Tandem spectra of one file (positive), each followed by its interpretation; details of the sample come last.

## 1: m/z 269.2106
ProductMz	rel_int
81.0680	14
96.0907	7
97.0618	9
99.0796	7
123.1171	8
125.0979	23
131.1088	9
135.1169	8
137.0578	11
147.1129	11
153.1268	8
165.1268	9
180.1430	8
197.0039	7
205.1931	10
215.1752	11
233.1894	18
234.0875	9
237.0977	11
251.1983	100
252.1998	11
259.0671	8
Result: Ion formula C16H29O3+; adduct and structure open. tR 4.4 min.
Peak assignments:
- m/z 251.1983 C16H27O2+
- m/z 205.1931 C15H25+
- m/z 165.1268 C11H17O+
- m/z 153.1268 C10H17O+
- m/z 137.0578 C8H9O2+
- m/z 99.0796 C6H11O+

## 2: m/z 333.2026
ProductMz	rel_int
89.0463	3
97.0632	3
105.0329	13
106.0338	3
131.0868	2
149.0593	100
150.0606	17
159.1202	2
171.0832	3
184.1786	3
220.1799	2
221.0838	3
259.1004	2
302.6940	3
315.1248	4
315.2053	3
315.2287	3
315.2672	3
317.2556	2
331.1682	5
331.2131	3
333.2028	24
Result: Likely formula C18H30O4 ([M+Na]+, ion C18H30NaO4+). Another ion of the same compound would help confirm this. tR 5.5 min.
Peak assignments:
- m/z 333.2028 C18H30NaO4+ precursor
- m/z 149.0593 C9H9O2+
- m/z 105.0329 C7H5O+

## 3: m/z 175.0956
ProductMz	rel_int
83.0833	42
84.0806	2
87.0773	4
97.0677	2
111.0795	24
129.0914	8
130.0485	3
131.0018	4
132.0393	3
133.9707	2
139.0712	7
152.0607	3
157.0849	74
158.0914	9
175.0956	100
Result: [M+H]+ of Suberic acid (C8H14O4); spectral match. O=C(O)CCCCCCC(=O)O Shorthand FA 8:1;O2. tR 2.5 min.
Peak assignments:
- m/z 175.0956 C8H15O4+ precursor
- m/z 157.0849 C8H13O3+
- m/z 111.0795 C7H11O+

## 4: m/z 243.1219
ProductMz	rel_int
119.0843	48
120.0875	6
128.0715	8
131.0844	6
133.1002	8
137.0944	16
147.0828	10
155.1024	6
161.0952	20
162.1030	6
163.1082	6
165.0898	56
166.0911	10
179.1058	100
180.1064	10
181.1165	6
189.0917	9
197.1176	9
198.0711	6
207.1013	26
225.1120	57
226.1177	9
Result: Likely formula C12H18O5 ([M+H]+, ion C12H19O5+). tR 2.5 min.
Chance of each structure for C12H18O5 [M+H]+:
- O=C(O)CCC12CCCCC1(O)OC(=O)CC2, p=0.10
- O=C(O)CCC1(CCC(=O)O)CCCCC1=O, p=0.09
- O=C(O)CCCCC1C(=O)CCC1CC(=O)O (in silico), p=0.07
- CC1CCC(CC(=O)O)C(CCC(=O)O)C1=O, p=0.05
- 3-[3-(2-carboxyethyl)-2-oxocyclohexyl]propanoic acid, O=C(O)CCC1CCCC(CCC(=O)O)C1=O, p=0.04
- other, p=0.65
Peak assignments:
- m/z 179.1058 C11H15O2+
- m/z 165.0898 C10H13O2+
- m/z 161.0952 C11H13O+
- m/z 137.0944 C9H13O+
- m/z 133.1002 C10H13+
- m/z 131.0844 C10H11+
- m/z 119.0843 C9H11+

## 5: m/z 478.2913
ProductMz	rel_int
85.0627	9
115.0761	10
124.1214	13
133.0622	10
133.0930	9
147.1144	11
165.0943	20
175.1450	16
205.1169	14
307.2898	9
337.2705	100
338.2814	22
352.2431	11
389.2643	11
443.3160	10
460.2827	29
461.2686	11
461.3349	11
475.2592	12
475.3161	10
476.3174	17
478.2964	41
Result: Level 3: LPE 18:2 | C23H44NO7P | [M+H]+. tR 5.5 min.
Peak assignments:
- m/z 337.2705 C21H37O3+

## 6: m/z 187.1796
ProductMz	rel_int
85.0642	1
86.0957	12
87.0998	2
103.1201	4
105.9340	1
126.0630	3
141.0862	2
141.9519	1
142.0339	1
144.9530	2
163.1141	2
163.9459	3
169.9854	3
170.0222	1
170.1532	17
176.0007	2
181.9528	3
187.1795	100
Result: Likely formula C10H22N2O ([M+H]+, ion C10H23N2O+). tR 1.0 min.
Chance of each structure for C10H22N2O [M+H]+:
- C5:0 Cadaverine, CCCCC(=O)NCCCCCN (in silico), p=0.09
- N-(3-aminopropyl)heptanamide, CCCCCCC(=O)NCCCN (in silico), p=0.04
- other, p=0.87
Peak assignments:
- m/z 187.1795 C10H23N2O+ precursor
- m/z 170.1532 C10H20NO+
- m/z 86.0957 C5H12N+
- m/z 85.0642 C5H9O+

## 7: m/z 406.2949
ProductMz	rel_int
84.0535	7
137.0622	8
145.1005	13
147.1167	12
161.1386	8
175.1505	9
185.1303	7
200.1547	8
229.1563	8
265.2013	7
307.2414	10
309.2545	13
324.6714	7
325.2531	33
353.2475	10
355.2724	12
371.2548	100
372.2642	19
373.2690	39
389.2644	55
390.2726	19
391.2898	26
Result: Ion formula C24H40NO4+; adduct and structure open. tR 5.0 min.
Chance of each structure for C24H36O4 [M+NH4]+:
- 3,12-Diketocholanic acid, CC(CCC(=O)O)C1CCC2C3CCC4CC(=O)CCC4(C)C3CC(=O)C12C, p=0.25
- 3,7-Diketocholanic acid, CC(CCC(=O)O)C1CCC2C3C(=O)CC4CC(=O)CCC4(C)C3CCC12C, p=0.11
- 3,6-Diketocholanic acid, CC(CCC(=O)O)C1CCC2C3CC(=O)C4CC(=O)CCC4(C)C3CCC12C, p=0.03
- other, p=0.61
Peak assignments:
- m/z 390.2726 C24H38O4+•
- m/z 389.2644 C24H37O4+
- m/z 372.2642 C24H36O3+•
- m/z 371.2548 C24H35O3+
- m/z 309.2545 C23H33+
- m/z 229.1563 C16H21O+
- m/z 185.1303 C14H17+
- m/z 147.1167 C11H15+
- m/z 145.1005 C11H13+

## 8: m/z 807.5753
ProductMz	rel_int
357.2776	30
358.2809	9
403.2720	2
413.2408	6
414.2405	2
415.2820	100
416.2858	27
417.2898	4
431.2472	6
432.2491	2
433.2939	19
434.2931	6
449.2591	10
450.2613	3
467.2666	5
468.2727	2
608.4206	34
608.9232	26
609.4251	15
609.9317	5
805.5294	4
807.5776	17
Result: Ion formula C48H80NaO8+; adduct and structure open. tR 5.2 min.
Peak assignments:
- m/z 807.5776 C48H80NaO8+ precursor
- m/z 415.2820 C26H39O4+
- m/z 357.2776 C24H37O2+

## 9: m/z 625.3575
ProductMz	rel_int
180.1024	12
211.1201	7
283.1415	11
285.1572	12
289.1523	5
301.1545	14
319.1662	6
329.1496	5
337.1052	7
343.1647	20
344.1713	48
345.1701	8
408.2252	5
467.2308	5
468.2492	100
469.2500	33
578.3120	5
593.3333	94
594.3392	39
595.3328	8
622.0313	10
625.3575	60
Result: Likely formula C34H48N4O7 ([M+H]+, ion C34H49N4O7+). tR 3.5 min.
Peak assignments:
- m/z 625.3575 C34H49N4O7+ precursor
- m/z 468.2492 C31H34NO3+
- m/z 408.2252 C24H30N3O3+
- m/z 344.1713 C19H24N2O4+•
- m/z 343.1647 C22H21N3O+•
- m/z 319.1662 C22H23O2+
- m/z 301.1545 C20H19N3+•
- m/z 289.1523 C16H21N2O3+
- m/z 285.1572 C17H21N2O2+
- m/z 283.1415 C17H19N2O2+

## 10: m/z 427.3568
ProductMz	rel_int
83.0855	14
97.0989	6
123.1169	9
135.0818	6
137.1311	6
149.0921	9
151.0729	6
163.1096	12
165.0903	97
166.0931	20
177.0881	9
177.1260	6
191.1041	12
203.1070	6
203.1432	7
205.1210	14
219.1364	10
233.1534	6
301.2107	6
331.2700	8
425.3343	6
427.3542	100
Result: Likely formula C29H46O2 ([M+H]+, ion C29H47O2+). Likely class: Prenol lipids. tR 7.4 min.
Chance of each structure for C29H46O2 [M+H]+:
- CC(C)=CCCC(C)=CCCC(C)CCCC1(C)CCc2c(C)c(O)c(C)c(C)c2O1, p=0.31
- C=CC(C(C)CCC=C(C)CCCC(C)C)C1(C)CCc2c(C)c(O)c(C)c(C)c2O1, p=0.12
- Cc1c(C)c2c(c(C)c1O)CCC(C)(CCCC(C)CC=CC(C)C=CCC(C)C)O2, p=0.08
- CC(C)=CCCC(C)CCCC(C)=CCCC1(C)CCc2c(C)c(O)c(C)c(C)c2O1 (in silico), p=0.03
- other, p=0.46
Peak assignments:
- m/z 427.3542 C29H47O2+ precursor
- m/z 219.1364 C14H19O2+
- m/z 205.1210 C13H17O2+
- m/z 177.1260 C12H17O+
- m/z 165.0903 C10H13O2+
- m/z 163.1096 C11H15O+
- m/z 137.1311 C10H17+
- m/z 83.0855 C6H11+

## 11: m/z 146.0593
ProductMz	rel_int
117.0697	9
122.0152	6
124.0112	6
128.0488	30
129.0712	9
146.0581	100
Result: Ion formula C9H8NO+; adduct and structure open. May be an in-source fragment. tR 2.2 min.
Peak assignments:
- m/z 146.0581 C9H8NO+ precursor
- m/z 128.0488 C9H6N+

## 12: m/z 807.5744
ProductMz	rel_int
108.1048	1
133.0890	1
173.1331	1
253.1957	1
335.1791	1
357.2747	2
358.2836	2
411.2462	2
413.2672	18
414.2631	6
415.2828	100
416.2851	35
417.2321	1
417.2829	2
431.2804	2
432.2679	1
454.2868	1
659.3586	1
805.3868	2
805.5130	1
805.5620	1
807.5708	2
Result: Ion formula C48H80NaO8+; adduct and structure open. tR 4.9 min.
Peak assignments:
- m/z 807.5708 C48H80NaO8+ precursor
- m/z 415.2828 C26H39O4+
- m/z 413.2672 C26H37O4+

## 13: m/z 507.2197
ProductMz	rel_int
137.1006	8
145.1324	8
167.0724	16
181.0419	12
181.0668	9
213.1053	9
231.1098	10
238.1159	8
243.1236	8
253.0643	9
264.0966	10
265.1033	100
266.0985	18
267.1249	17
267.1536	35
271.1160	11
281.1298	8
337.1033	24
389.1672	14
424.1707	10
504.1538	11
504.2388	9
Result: Likely formula C12H18O5 ([2M+Na]+, ion C24H36NaO10+). Another ion of the same compound would help confirm this. tR 2.5 min.
Peak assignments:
- m/z 271.1160 C13H19O6+
- m/z 267.1536 C13H24NaO4+
- m/z 265.1033 C12H18NaO5+

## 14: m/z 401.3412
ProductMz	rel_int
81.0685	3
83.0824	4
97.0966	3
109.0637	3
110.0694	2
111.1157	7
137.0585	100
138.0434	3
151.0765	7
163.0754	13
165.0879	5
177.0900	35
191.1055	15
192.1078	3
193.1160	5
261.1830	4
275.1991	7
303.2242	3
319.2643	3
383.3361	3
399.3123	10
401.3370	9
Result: Ion formula C27H45O2+; adduct and structure open. Likely class: Prenol lipids. tR 7.5 min.
Chance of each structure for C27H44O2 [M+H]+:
- CC(=CCCC1(C)CCc2cc(O)cc(C)c2O1)CCCC(C)CCCC(C)C, p=0.30
- other, p=0.70
Peak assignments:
- m/z 401.3370 C27H45O2+ precursor
- m/z 275.1991 C18H27O2+
- m/z 191.1055 C12H15O2+
- m/z 177.0900 C11H13O2+
- m/z 137.0585 C8H9O2+
- m/z 111.1157 C8H15+

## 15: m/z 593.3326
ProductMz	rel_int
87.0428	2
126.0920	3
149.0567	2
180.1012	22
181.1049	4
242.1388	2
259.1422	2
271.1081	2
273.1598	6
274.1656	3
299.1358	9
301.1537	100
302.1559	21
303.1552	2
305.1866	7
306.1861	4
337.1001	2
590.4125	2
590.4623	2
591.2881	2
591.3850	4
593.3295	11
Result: Likely formula C33H44N4O6 ([M+H]+, ion C33H45N4O6+). Likely class: Tetrapyrroles and derivatives. tR 5.9 min.
Chance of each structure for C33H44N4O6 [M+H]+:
- Urobilinogen, CCC1=C(C)C(Cc2[nH]c(Cc3[nH]c(CC4NC(=O)C(C)=C4CC)c(C)c3CCC(=O)O)c(CCC(=O)O)c2C)NC1=O, p=0.45
- other, p=0.55
Peak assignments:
- m/z 593.3295 C33H45N4O6+ precursor
- m/z 301.1537 C17H21N2O3+
- m/z 299.1358 C17H19N2O3+
- m/z 180.1012 C10H14NO2+

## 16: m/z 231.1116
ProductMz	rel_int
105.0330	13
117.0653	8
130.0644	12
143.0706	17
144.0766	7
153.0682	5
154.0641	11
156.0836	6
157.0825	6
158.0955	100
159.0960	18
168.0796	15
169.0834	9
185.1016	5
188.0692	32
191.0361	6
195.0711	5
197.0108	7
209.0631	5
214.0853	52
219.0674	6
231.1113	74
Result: Level 3: C13H14N2O2 | [M+H]+ | Tetrahydroharman-3-carboxylic acid or isomer | CC1NC(C(=O)O)Cc2c1[nH]c1ccccc21. tR 1.7 min.
Peak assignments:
- m/z 231.1113 C13H15N2O2+ precursor
- m/z 214.0853 C13H12NO2+
- m/z 188.0692 C11H10NO2+
- m/z 168.0796 C12H10N+
- m/z 158.0955 C11H12N+
- m/z 154.0641 C11H8N+
- m/z 130.0644 C9H8N+

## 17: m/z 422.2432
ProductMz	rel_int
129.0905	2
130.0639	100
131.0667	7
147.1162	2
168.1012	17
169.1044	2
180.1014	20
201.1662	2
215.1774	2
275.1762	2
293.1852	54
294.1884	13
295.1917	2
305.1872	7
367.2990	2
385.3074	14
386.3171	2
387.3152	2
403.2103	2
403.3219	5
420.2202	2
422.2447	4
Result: Likely formula C25H31N3O3 ([M+H]+, ion C25H32N3O3+). tR 4.4 min.
Peak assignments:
- m/z 422.2447 C25H32N3O3+ precursor
- m/z 305.1872 C22H25O+
- m/z 293.1852 C19H23N3+•
- m/z 180.1014 C10H14NO2+
- m/z 168.1012 C9H14NO2+
- m/z 130.0639 C9H8N+

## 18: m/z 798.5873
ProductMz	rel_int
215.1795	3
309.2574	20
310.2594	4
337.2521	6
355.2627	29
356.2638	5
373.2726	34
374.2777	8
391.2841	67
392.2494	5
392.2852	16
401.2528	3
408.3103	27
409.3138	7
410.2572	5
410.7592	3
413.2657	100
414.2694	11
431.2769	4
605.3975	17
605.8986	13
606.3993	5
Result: Ion formula C48H80NO8+; adduct and structure open. Another ion of the same compound would help confirm this. tR 4.9 min.
Peak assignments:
- m/z 605.3975 C35H57O8+
- m/z 431.2769 C26H39O5+
- m/z 413.2657 C26H37O4+
- m/z 391.2841 C27H37NO+•
- m/z 373.2726 C27H35N+•

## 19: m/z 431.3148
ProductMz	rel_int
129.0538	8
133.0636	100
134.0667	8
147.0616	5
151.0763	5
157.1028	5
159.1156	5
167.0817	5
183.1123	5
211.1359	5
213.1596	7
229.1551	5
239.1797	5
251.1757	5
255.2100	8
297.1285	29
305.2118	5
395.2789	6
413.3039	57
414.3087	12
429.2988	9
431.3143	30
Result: Ion formula C27H43O4+; adduct and structure open. tR 4.8 min.
Peak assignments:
- m/z 431.3143 C27H43O4+ precursor
- m/z 159.1156 C12H15+
- m/z 133.0636 C9H9O+
- m/z 129.0538 C6H9O3+

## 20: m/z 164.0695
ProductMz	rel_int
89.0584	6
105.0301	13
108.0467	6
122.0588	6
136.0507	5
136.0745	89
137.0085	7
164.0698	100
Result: Ion formula C9H10NO2+; adduct and structure open. tR 2.8 min.
Chance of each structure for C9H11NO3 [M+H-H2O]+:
- 4-(2-methylidene-5-oxopyrrol-1-yl)butanoic acid, C=C1C=CC(=O)N1CCCC(=O)O, p=0.18
- 4-(2-Formyl-1H-pyrrol-1-yl)butanoic acid, O=Cc1cccn1CCCC(=O)O, p=0.04
- other, p=0.78
Peak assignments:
- m/z 164.0698 C9H10NO2+ precursor
- m/z 136.0745 C8H10NO+
- m/z 122.0588 C7H8NO+

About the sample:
Species: Homo sapiens
MS platform: maXis
Preparation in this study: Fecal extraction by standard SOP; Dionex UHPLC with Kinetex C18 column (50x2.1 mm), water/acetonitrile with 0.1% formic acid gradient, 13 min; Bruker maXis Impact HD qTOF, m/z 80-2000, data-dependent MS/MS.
Material: feces
Title: Danone fermentation study
MassIVE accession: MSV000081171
